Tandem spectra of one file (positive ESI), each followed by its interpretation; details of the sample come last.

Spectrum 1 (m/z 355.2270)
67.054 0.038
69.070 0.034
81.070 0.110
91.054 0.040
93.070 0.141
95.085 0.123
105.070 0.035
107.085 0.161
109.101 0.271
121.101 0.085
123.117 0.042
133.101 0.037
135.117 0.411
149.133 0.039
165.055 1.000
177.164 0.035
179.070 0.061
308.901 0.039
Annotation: The ion is C23H31O3+.
Peak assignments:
179.070 = C10H11O3+
165.055 = C9H9O3+
135.117 = C10H15+
123.117 = C9H15+
121.101 = C9H13+
109.101 = C8H13+
107.085 = C8H11+
95.085 = C7H11+
93.070 = C7H9+
81.070 = C6H9+

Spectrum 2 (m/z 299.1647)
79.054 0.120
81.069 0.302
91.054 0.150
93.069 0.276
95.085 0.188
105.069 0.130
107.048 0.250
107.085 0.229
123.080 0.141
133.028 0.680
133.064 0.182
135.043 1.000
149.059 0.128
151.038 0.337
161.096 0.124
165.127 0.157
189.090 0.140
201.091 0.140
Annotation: The ion is C19H23O3+.
Peak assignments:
201.091 = C13H13O2+ (C6H10O lost)
189.090 = C12H13O2+
165.127 = C11H17O+
161.096 = C11H13O+
151.038 = C8H7O3+
149.059 = C9H9O2+
135.043 = C8H7O2+
133.064 = C9H9O+
133.028 = C8H5O2+
123.080 = C8H11O+
107.085 = C8H11+
107.048 = C7H7O+
105.069 = C8H9+
95.085 = C7H11+
93.069 = C7H9+
91.054 = C7H7+
81.069 = C6H9+
79.054 = C6H7+

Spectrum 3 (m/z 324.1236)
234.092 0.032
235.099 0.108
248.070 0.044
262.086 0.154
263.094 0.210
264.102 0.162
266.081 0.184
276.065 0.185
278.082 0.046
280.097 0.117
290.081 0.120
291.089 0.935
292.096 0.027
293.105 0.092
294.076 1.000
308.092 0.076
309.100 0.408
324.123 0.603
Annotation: The ion is C19H18NO4+.
Peak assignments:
324.123 = precursor
309.100 = C18H15NO4+•
308.092 = C18H14NO4+ (CH4 lost)
294.076 = C17H12NO4+ (C2H6 lost)
291.089 = C18H13NO3+•
290.081 = C18H12NO3+ (CH6O lost)
280.097 = C17H14NO3+ (C2H4O lost)
278.082 = C17H12NO3+ (C2H6O lost)
276.065 = C17H10NO3+ (C2H8O lost)
266.081 = C16H12NO3+ (C3H6O lost)
264.102 = C17H14NO2+ (C2H4O2 lost)
263.094 = C17H13NO2+•
262.086 = C17H12NO2+ (C2H6O2 lost)
248.070 = C16H10NO2+ (C3H8O2 lost)
235.099 = C16H13NO+•
